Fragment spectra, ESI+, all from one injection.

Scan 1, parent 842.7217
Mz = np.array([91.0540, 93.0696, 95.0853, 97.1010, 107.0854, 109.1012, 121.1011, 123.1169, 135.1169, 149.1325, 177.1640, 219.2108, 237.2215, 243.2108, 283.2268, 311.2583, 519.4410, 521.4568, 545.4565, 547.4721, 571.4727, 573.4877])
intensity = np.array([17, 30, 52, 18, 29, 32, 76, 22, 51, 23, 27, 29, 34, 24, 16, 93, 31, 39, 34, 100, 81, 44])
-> triacylglycerol; TG 50:5; C53H92O6; [M+NH4]+. Elutes at 26.7 min.
Peak assignments: 91.0540 C7H7+; 93.0696 C7H9+; 95.0853 C7H11+; 97.1010 C7H13+; 107.0854 C8H11+; 109.1012 C8H13+; 121.1011 C9H13+; 123.1169 C9H15+; 135.1169 C10H15+; 149.1325 C11H17+; 177.1640 C13H21+; 219.2108 C16H27+; 237.2215 C16H29O+; 243.2108 C18H27+; 283.2268 C17H31O3+; 311.2583 C19H35O3+; 519.4410 C33H59O4+; 521.4568 C33H61O4+; 545.4565 C35H61O4+; 547.4721 C35H63O4+; 571.4727 C37H63O4+; 573.4877 C37H65O4+

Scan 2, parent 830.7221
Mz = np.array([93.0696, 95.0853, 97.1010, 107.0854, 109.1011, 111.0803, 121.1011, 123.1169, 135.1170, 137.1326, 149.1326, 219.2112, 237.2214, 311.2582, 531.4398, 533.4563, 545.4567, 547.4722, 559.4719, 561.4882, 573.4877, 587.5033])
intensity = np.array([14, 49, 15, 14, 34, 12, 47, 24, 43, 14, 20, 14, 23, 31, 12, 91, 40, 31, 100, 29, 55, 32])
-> Level 3: TG 49:4 | C52H92O6 | [M+NH4]+. Sum composition; the individual chains are not resolved. Elutes at 26.6 min.
Peak assignments: 93.0696 C7H9+; 95.0853 C7H11+; 97.1010 C7H13+; 107.0854 C8H11+; 109.1011 C8H13+; 111.0803 C7H11O+; 121.1011 C9H13+; 123.1169 C9H15+; 135.1170 C10H15+; 137.1326 C10H17+; 149.1326 C11H17+; 219.2112 C16H27+; 237.2214 C16H29O+; 311.2582 C19H35O3+; 531.4398 C34H59O4+; 533.4563 C34H61O4+; 545.4567 C35H61O4+; 547.4722 C35H63O4+; 559.4719 C36H63O4+; 561.4882 C36H65O4+; 573.4877 C37H65O4+; 587.5033 C38H67O4+

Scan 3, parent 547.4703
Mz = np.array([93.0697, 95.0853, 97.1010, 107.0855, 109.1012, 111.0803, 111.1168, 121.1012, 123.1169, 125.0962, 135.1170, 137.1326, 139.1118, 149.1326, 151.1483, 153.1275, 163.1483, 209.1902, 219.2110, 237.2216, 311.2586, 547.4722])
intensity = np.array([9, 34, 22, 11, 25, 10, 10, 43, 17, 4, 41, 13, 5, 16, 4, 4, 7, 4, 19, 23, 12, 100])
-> Ion formula C35H63O4+; adduct and structure open. Confidence 0.97. Elutes at 26.8 min.
Peak assignments: 93.0697 C7H9+; 95.0853 C7H11+; 97.1010 C7H13+; 107.0855 C8H11+; 109.1012 C8H13+; 111.0803 C7H11O+; 111.1168 C8H15+; 121.1012 C9H13+; 123.1169 C9H15+; 125.0962 C8H13O+; 135.1170 C10H15+; 137.1326 C10H17+; 139.1118 C9H15O+; 149.1326 C11H17+; 151.1483 C11H19+; 153.1275 C10H17O+; 163.1483 C12H19+; 209.1902 C14H25O+; 219.2110 C16H27+; 237.2216 C16H29O+; 311.2586 C19H35O3+; 547.4722 C35H63O4+ precursor

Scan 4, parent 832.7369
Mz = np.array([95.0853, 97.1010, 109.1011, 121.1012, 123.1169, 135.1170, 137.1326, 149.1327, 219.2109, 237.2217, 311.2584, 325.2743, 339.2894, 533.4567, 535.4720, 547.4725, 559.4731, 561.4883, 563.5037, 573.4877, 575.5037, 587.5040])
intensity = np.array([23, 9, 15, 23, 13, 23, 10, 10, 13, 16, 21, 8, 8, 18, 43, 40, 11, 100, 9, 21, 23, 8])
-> Lipid: TG 49:3 (C52H94O6, [M+NH4]+). Elutes at 27.1 min.
Peak assignments: 95.0853 C7H11+; 97.1010 C7H13+; 109.1011 C8H13+; 121.1012 C9H13+; 123.1169 C9H15+; 135.1170 C10H15+; 137.1326 C10H17+; 149.1327 C11H17+; 219.2109 C16H27+; 237.2217 C16H29O+; 311.2584 C19H35O3+; 325.2743 C20H37O3+; 339.2894 C21H39O3+; 533.4567 C34H61O4+; 535.4720 C34H63O4+; 547.4725 C35H63O4+; 559.4731 C36H63O4+; 561.4883 C36H65O4+; 563.5037 C36H67O4+; 573.4877 C37H65O4+; 575.5037 C37H67O4+; 587.5040 C38H67O4+

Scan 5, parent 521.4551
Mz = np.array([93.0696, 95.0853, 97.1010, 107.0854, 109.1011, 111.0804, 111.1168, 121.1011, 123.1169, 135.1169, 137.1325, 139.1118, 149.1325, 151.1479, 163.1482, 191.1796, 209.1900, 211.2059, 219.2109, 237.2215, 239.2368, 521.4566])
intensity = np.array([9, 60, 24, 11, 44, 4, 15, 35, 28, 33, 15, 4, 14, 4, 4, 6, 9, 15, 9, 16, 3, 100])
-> Ion formula C33H61O4+; adduct and structure open. Confidence 1.00. Elutes at 26.7 min.
Peak assignments: 93.0696 C7H9+; 95.0853 C7H11+; 97.1010 C7H13+; 107.0854 C8H11+; 109.1011 C8H13+; 111.0804 C7H11O+; 111.1168 C8H15+; 121.1011 C9H13+; 123.1169 C9H15+; 135.1169 C10H15+; 137.1325 C10H17+; 139.1118 C9H15O+; 149.1325 C11H17+; 151.1479 C11H19+; 163.1482 C12H19+; 191.1796 C14H23+; 209.1900 C14H25O+; 211.2059 C14H27O+; 219.2109 C16H27+; 237.2215 C16H29O+; 239.2368 C16H31O+; 521.4566 C33H61O4+ precursor

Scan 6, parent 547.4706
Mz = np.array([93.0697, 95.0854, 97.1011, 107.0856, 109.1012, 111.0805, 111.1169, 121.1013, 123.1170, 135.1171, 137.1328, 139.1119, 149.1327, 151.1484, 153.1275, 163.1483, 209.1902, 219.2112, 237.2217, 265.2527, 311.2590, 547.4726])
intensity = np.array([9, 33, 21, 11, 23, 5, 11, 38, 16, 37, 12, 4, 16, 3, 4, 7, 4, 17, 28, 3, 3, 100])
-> Ion formula C35H63O4+; adduct and structure open. Confidence 0.97. Elutes at 26.7 min.
Peak assignments: 93.0697 C7H9+; 95.0854 C7H11+; 97.1011 C7H13+; 107.0856 C8H11+; 109.1012 C8H13+; 111.0805 C7H11O+; 111.1169 C8H15+; 121.1013 C9H13+; 123.1170 C9H15+; 135.1171 C10H15+; 137.1328 C10H17+; 139.1119 C9H15O+; 149.1327 C11H17+; 151.1484 C11H19+; 153.1275 C10H17O+; 163.1483 C12H19+; 209.1902 C14H25O+; 219.2112 C16H27+; 237.2217 C16H29O+; 265.2527 C18H33O+; 311.2590 C19H35O3+; 547.4726 C35H63O4+ precursor

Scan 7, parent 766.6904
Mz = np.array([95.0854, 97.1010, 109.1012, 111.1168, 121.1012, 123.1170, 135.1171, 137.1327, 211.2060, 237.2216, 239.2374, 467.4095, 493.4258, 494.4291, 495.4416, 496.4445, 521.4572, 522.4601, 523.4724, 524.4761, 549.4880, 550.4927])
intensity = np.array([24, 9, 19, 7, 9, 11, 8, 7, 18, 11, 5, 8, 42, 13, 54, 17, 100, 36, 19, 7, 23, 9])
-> Level 3: TG 44:1 | C47H88O6 | [M+NH4]+. Sum composition; the individual chains are not resolved. Elutes at 26.7 min.
Peak assignments: 95.0854 C7H11+; 97.1010 C7H13+; 109.1012 C8H13+; 111.1168 C8H15+; 121.1012 C9H13+; 123.1170 C9H15+; 135.1171 C10H15+; 137.1327 C10H17+; 211.2060 C14H27O+; 237.2216 C16H29O+; 239.2374 C16H31O+; 467.4095 C29H55O4+; 493.4258 C31H57O4+; 495.4416 C31H59O4+; 521.4572 C33H61O4+; 523.4724 C33H63O4+; 549.4880 C35H65O4+

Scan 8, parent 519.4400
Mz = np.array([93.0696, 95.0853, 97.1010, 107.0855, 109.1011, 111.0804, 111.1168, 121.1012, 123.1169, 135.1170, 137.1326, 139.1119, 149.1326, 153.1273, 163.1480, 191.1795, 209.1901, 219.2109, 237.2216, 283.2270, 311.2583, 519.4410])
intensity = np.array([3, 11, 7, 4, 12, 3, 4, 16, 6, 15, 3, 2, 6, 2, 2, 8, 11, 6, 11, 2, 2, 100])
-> Ion formula C33H59O4+; adduct and structure open. Class: Glycerolipids. Confidence 0.96. Elutes at 26.8 min.
Peak assignments: 93.0696 C7H9+; 95.0853 C7H11+; 97.1010 C7H13+; 107.0855 C8H11+; 109.1011 C8H13+; 111.0804 C7H11O+; 111.1168 C8H15+; 121.1012 C9H13+; 123.1169 C9H15+; 135.1170 C10H15+; 137.1326 C10H17+; 139.1119 C9H15O+; 149.1326 C11H17+; 153.1273 C10H17O+; 163.1480 C12H19+; 191.1795 C14H23+; 209.1901 C14H25O+; 219.2109 C16H27+; 237.2216 C16H29O+; 283.2270 C17H31O3+; 311.2583 C19H35O3+; 519.4410 C33H59O4+ precursor

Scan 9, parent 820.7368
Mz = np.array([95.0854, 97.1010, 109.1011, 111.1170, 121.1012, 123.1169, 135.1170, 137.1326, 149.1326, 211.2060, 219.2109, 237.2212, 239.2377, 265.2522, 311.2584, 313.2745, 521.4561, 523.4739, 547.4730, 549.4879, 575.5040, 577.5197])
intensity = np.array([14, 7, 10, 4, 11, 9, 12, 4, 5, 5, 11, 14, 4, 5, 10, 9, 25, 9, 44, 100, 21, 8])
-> Lipid: TG 48:2 (C51H94O6, [M+NH4]+). Sum composition; the individual chains are not resolved. Elutes at 27.3 min.
Peak assignments: 95.0854 C7H11+; 97.1010 C7H13+; 109.1011 C8H13+; 121.1012 C9H13+; 123.1169 C9H15+; 135.1170 C10H15+; 137.1326 C10H17+; 149.1326 C11H17+; 211.2060 C14H27O+; 219.2109 C16H27+; 237.2212 C16H29O+; 239.2377 C16H31O+; 265.2522 C18H33O+; 311.2584 C19H35O3+; 313.2745 C19H37O3+; 521.4561 C33H61O4+; 523.4739 C33H63O4+; 547.4730 C35H63O4+; 549.4879 C35H65O4+; 575.5040 C37H67O4+; 577.5197 C37H69O4+

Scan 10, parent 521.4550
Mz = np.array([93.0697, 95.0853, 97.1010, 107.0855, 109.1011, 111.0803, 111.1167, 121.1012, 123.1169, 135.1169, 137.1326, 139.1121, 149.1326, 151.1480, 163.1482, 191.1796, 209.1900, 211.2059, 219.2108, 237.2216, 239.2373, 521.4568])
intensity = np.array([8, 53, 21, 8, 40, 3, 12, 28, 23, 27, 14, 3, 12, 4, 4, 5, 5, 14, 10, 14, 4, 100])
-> Ion formula C33H61O4+; adduct and structure open. Class: Glycerolipids. Confidence 1.00. Elutes at 27.3 min.
Peak assignments: 93.0697 C7H9+; 95.0853 C7H11+; 97.1010 C7H13+; 107.0855 C8H11+; 109.1011 C8H13+; 111.0803 C7H11O+; 111.1167 C8H15+; 121.1012 C9H13+; 123.1169 C9H15+; 135.1169 C10H15+; 137.1326 C10H17+; 139.1121 C9H15O+; 149.1326 C11H17+; 151.1480 C11H19+; 163.1482 C12H19+; 191.1796 C14H23+; 209.1900 C14H25O+; 211.2059 C14H27O+; 219.2108 C16H27+; 237.2216 C16H29O+; 239.2373 C16H31O+; 521.4568 C33H61O4+ precursor

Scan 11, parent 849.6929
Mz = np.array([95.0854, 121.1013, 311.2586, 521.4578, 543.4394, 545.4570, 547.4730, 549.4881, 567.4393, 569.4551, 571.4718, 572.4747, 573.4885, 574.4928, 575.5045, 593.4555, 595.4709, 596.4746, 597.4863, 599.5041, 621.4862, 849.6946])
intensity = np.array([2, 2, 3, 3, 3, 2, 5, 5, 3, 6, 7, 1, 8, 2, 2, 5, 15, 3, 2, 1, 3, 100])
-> C53H94NaO6+; most likely C53H94O6 as [M+Na]+. No structure assigned. Confidence 0.93. Elutes at 27.1 min.
Peak assignments: 95.0854 C7H11+; 121.1013 C9H13+; 311.2586 C19H35O3+; 521.4578 C33H61O4+; 545.4570 C35H61O4+; 547.4730 C35H63O4+; 549.4881 C35H65O4+; 573.4885 C37H65O4+; 575.5045 C37H67O4+; 593.4555 C37H62NaO4+; 599.5041 C39H67O4+; 621.4862 C39H66NaO4+; 849.6946 C53H94NaO6+ precursor

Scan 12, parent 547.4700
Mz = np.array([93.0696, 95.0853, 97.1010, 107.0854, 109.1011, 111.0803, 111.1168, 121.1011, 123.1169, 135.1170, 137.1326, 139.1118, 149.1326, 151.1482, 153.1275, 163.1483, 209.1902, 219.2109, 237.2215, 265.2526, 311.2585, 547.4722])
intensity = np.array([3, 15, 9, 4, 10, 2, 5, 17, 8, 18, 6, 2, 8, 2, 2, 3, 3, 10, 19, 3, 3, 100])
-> Ion formula C35H63O4+; adduct and structure open. Class: Glycerolipids. Confidence 0.97. Elutes at 27.3 min.
Peak assignments: 93.0696 C7H9+; 95.0853 C7H11+; 97.1010 C7H13+; 107.0854 C8H11+; 109.1011 C8H13+; 111.0803 C7H11O+; 111.1168 C8H15+; 121.1011 C9H13+; 123.1169 C9H15+; 135.1170 C10H15+; 137.1326 C10H17+; 139.1118 C9H15O+; 149.1326 C11H17+; 151.1482 C11H19+; 153.1275 C10H17O+; 163.1483 C12H19+; 209.1902 C14H25O+; 219.2109 C16H27+; 237.2215 C16H29O+; 265.2526 C18H33O+; 311.2585 C19H35O3+; 547.4722 C35H63O4+ precursor

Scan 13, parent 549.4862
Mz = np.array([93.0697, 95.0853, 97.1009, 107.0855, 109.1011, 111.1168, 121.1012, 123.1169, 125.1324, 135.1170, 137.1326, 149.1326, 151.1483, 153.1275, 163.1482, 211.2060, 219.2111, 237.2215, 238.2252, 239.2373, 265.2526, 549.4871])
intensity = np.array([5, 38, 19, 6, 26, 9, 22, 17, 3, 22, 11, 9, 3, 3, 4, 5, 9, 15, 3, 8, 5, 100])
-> Ion formula C35H65O4+; adduct and structure open. Confidence 0.99. Elutes at 27.2 min.
Peak assignments: 93.0697 C7H9+; 95.0853 C7H11+; 97.1009 C7H13+; 107.0855 C8H11+; 109.1011 C8H13+; 111.1168 C8H15+; 121.1012 C9H13+; 123.1169 C9H15+; 125.1324 C9H17+; 135.1170 C10H15+; 137.1326 C10H17+; 149.1326 C11H17+; 151.1483 C11H19+; 153.1275 C10H17O+; 163.1482 C12H19+; 211.2060 C14H27O+; 219.2111 C16H27+; 237.2215 C16H29O+; 239.2373 C16H31O+; 265.2526 C18H33O+; 549.4871 C35H65O4+ precursor

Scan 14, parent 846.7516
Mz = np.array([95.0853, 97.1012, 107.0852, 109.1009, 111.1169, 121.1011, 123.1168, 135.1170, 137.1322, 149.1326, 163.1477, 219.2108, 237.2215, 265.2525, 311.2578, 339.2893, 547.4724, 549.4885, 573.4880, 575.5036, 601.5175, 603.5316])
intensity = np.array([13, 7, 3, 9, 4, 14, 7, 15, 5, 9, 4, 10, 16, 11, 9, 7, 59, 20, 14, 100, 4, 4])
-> Lipid: TG 50:3 (C53H96O6, [M+NH4]+). Elutes at 27.3 min.
Peak assignments: 95.0853 C7H11+; 97.1012 C7H13+; 109.1009 C8H13+; 111.1169 C8H15+; 121.1011 C9H13+; 123.1168 C9H15+; 135.1170 C10H15+; 137.1322 C10H17+; 149.1326 C11H17+; 163.1477 C12H19+; 219.2108 C16H27+; 237.2215 C16H29O+; 265.2525 C18H33O+; 311.2578 C19H35O3+; 339.2893 C21H39O3+; 547.4724 C35H63O4+; 549.4885 C35H65O4+; 573.4880 C37H65O4+; 575.5036 C37H67O4+; 601.5175 C39H69O4+

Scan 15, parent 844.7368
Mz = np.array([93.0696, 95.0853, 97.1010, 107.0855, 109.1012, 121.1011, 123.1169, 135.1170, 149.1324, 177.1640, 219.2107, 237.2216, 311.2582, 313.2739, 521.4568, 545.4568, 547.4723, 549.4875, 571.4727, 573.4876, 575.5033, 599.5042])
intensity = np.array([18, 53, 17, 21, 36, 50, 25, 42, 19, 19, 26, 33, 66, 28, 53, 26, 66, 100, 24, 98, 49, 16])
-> [M+NH4]+ of TG 50:4, C53H94O6 (rule-based lipid annotation). Sum composition; the individual chains are not resolved. Elutes at 27.1 min.
Peak assignments: 93.0696 C7H9+; 95.0853 C7H11+; 97.1010 C7H13+; 107.0855 C8H11+; 109.1012 C8H13+; 121.1011 C9H13+; 123.1169 C9H15+; 135.1170 C10H15+; 149.1324 C11H17+; 177.1640 C13H21+; 219.2107 C16H27+; 237.2216 C16H29O+; 311.2582 C19H35O3+; 313.2739 C19H37O3+; 521.4568 C33H61O4+; 545.4568 C35H61O4+; 547.4723 C35H63O4+; 549.4875 C35H65O4+; 571.4727 C37H63O4+; 573.4876 C37H65O4+; 575.5033 C37H67O4+; 599.5042 C39H67O4+

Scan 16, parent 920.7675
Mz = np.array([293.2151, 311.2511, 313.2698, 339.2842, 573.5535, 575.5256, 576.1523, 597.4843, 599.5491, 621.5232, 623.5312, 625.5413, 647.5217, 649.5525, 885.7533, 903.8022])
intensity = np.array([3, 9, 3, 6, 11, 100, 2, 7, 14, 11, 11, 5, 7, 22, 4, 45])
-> Best ion formula, uncertain: C59H102NO6+. Elutes at 27.1 min.
Peak assignments: 575.5256 C34H71O6+; 621.5232 C42H69O3+; 625.5413 C38H73O6+; 647.5217 C40H71O6+

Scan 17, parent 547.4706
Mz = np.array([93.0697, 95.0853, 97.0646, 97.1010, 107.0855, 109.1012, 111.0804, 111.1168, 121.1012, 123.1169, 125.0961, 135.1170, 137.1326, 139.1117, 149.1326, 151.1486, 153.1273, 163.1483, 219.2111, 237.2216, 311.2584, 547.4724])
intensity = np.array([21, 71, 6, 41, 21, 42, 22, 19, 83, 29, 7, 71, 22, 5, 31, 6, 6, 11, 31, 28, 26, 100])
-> Ion formula C35H63O4+; adduct and structure open. Confidence 0.97. Elutes at 27.0 min.
Peak assignments: 93.0697 C7H9+; 95.0853 C7H11+; 97.0646 C6H9O+; 97.1010 C7H13+; 107.0855 C8H11+; 109.1012 C8H13+; 111.0804 C7H11O+; 111.1168 C8H15+; 121.1012 C9H13+; 123.1169 C9H15+; 125.0961 C8H13O+; 135.1170 C10H15+; 137.1326 C10H17+; 139.1117 C9H15O+; 149.1326 C11H17+; 151.1486 C11H19+; 153.1273 C10H17O+; 163.1483 C12H19+; 219.2111 C16H27+; 237.2216 C16H29O+; 311.2584 C19H35O3+; 547.4724 C35H63O4+ precursor

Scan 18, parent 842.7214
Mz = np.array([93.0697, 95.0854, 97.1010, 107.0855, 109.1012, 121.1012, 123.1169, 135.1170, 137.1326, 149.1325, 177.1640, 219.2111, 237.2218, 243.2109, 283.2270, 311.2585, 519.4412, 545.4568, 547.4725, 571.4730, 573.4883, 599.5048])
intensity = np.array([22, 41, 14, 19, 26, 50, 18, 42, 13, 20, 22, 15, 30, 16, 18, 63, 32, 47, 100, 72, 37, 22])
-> Lipid: TG 50:5 (C53H92O6, [M+NH4]+). Sum composition; the individual chains are not resolved. Elutes at 26.5 min.
Peak assignments: 93.0697 C7H9+; 95.0854 C7H11+; 97.1010 C7H13+; 107.0855 C8H11+; 109.1012 C8H13+; 121.1012 C9H13+; 123.1169 C9H15+; 135.1170 C10H15+; 137.1326 C10H17+; 149.1325 C11H17+; 177.1640 C13H21+; 219.2111 C16H27+; 237.2218 C16H29O+; 243.2109 C18H27+; 283.2270 C17H31O3+; 311.2585 C19H35O3+; 519.4412 C33H59O4+; 545.4568 C35H61O4+; 547.4725 C35H63O4+; 571.4730 C37H63O4+; 573.4883 C37H65O4+; 599.5048 C39H67O4+

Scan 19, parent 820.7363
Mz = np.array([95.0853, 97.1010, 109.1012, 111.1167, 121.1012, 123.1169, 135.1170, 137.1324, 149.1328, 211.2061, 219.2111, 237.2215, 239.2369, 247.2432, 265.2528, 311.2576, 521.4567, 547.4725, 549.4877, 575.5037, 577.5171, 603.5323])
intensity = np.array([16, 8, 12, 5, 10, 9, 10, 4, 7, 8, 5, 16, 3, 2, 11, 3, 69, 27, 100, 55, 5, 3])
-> [M+NH4]+ of TG 48:2, C51H94O6 (rule-based lipid annotation). Only the total of carbons and double bonds is known. Elutes at 27.2 min.
Peak assignments: 95.0853 C7H11+; 97.1010 C7H13+; 109.1012 C8H13+; 111.1167 C8H15+; 121.1012 C9H13+; 123.1169 C9H15+; 135.1170 C10H15+; 137.1324 C10H17+; 149.1328 C11H17+; 211.2061 C14H27O+; 219.2111 C16H27+; 237.2215 C16H29O+; 265.2528 C18H33O+; 521.4567 C33H61O4+; 547.4725 C35H63O4+; 549.4877 C35H65O4+; 575.5037 C37H67O4+; 577.5171 C37H69O4+

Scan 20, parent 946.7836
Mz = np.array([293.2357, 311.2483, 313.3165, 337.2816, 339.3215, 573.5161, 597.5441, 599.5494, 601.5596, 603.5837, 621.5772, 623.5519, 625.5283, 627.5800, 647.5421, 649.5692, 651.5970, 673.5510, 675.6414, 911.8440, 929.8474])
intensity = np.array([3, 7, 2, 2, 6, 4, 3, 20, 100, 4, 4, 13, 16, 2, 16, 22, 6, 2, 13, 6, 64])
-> Ion formula C61H104NO6+; adduct and structure open. Confidence 1.00. Elutes at 27.1 min.
Peak assignments: 601.5596 C43H71N+•; 603.5837 C44H75+; 647.5421 C44H71O3+; 675.6414 C48H83O+

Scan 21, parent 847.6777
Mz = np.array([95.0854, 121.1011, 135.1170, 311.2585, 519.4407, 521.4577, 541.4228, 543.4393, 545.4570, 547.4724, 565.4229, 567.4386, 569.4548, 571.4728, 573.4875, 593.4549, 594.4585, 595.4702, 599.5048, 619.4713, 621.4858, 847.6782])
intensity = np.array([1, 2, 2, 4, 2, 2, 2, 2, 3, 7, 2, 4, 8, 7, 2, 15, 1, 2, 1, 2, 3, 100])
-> C53H92NaO6+; most likely C53H92O6 as [M+Na]+. No structure assigned. Confidence 0.94. Elutes at 26.6 min.
Peak assignments: 95.0854 C7H11+; 121.1011 C9H13+; 135.1170 C10H15+; 311.2585 C19H35O3+; 519.4407 C33H59O4+; 521.4577 C33H61O4+; 545.4570 C35H61O4+; 547.4724 C35H63O4+; 571.4728 C37H63O4+; 599.5048 C39H67O4+; 619.4713 C39H64NaO4+; 847.6782 C53H92NaO6+ precursor

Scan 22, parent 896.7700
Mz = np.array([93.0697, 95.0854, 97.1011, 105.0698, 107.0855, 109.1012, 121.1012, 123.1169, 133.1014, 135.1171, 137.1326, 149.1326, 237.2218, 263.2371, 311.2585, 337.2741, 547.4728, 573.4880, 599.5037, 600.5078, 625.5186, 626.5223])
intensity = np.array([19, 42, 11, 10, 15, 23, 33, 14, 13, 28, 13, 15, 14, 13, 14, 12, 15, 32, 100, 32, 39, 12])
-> Lipid: TG 54:6 (C57H98O6, [M+NH4]+). Only the total of carbons and double bonds is known. Elutes at 27.0 min.
Peak assignments: 93.0697 C7H9+; 95.0854 C7H11+; 97.1011 C7H13+; 105.0698 C8H9+; 107.0855 C8H11+; 109.1012 C8H13+; 121.1012 C9H13+; 123.1169 C9H15+; 133.1014 C10H13+; 135.1171 C10H15+; 137.1326 C10H17+; 149.1326 C11H17+; 237.2218 C16H29O+; 263.2371 C18H31O+; 311.2585 C19H35O3+; 337.2741 C21H37O3+; 547.4728 C35H63O4+; 573.4880 C37H65O4+; 599.5037 C39H67O4+; 625.5186 C41H69O4+

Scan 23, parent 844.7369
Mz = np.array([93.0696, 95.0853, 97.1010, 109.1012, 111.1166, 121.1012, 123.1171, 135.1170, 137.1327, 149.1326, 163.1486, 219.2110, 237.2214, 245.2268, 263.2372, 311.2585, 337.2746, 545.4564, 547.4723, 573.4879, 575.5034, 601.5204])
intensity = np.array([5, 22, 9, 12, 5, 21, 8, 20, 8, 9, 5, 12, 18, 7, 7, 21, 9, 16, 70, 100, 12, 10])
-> Level 3: TG 50:4 | C53H94O6 | [M+NH4]+. Sum composition; the individual chains are not resolved. Elutes at 26.9 min.
Peak assignments: 93.0696 C7H9+; 95.0853 C7H11+; 97.1010 C7H13+; 109.1012 C8H13+; 111.1166 C8H15+; 121.1012 C9H13+; 123.1171 C9H15+; 135.1170 C10H15+; 137.1327 C10H17+; 149.1326 C11H17+; 163.1486 C12H19+; 219.2110 C16H27+; 237.2214 C16H29O+; 245.2268 C18H29+; 263.2372 C18H31O+; 311.2585 C19H35O3+; 337.2746 C21H37O3+; 545.4564 C35H61O4+; 547.4723 C35H63O4+; 573.4879 C37H65O4+; 575.5034 C37H67O4+; 601.5204 C39H69O4+

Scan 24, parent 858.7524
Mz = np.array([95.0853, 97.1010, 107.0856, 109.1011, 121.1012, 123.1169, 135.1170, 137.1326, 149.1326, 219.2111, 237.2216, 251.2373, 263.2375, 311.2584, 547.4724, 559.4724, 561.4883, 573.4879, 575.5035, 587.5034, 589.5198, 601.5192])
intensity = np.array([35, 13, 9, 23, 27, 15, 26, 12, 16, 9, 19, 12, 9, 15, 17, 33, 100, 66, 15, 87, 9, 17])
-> [M+NH4]+ of TG 51:4, C54H96O6 (rule-based lipid annotation). Elutes at 27.1 min.
Peak assignments: 95.0853 C7H11+; 97.1010 C7H13+; 107.0856 C8H11+; 109.1011 C8H13+; 121.1012 C9H13+; 123.1169 C9H15+; 135.1170 C10H15+; 137.1326 C10H17+; 149.1326 C11H17+; 219.2111 C16H27+; 237.2216 C16H29O+; 251.2373 C17H31O+; 263.2375 C18H31O+; 311.2584 C19H35O3+; 547.4724 C35H63O4+; 559.4724 C36H63O4+; 561.4883 C36H65O4+; 573.4879 C37H65O4+; 575.5035 C37H67O4+; 587.5034 C38H67O4+; 589.5198 C38H69O4+; 601.5192 C39H69O4+

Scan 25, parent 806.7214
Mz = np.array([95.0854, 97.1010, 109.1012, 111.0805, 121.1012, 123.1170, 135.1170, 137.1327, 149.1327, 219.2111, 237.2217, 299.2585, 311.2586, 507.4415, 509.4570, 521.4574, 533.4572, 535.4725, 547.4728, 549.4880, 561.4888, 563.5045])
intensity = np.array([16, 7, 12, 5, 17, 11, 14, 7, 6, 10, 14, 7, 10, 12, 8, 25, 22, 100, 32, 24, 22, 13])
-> Level 3: TG 47:2 | C50H92O6 | [M+NH4]+. Elutes at 27.1 min.
Peak assignments: 95.0854 C7H11+; 97.1010 C7H13+; 109.1012 C8H13+; 111.0805 C7H11O+; 121.1012 C9H13+; 123.1170 C9H15+; 135.1170 C10H15+; 137.1327 C10H17+; 149.1327 C11H17+; 219.2111 C16H27+; 237.2217 C16H29O+; 299.2585 C18H35O3+; 311.2586 C19H35O3+; 507.4415 C32H59O4+; 509.4570 C32H61O4+; 521.4574 C33H61O4+; 533.4572 C34H61O4+; 535.4725 C34H63O4+; 547.4728 C35H63O4+; 549.4880 C35H65O4+; 561.4888 C36H65O4+; 563.5045 C36H67O4+

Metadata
Organism or sample type: Homo sapiens
Instrument: LTQ Orbitrap Velos
Run details: time: 72 h; material: hepatocarcinoma cell line cells; method: lipidomics LC-MS/MS positive mode, LTQ Orbitrap Velos; treatment: mock infection (no virus); extract: chloroform/methanol lipid phase (MPLEx)
Project: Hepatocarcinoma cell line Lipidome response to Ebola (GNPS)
Tags: omics, lipidomics, Ebola
MassIVE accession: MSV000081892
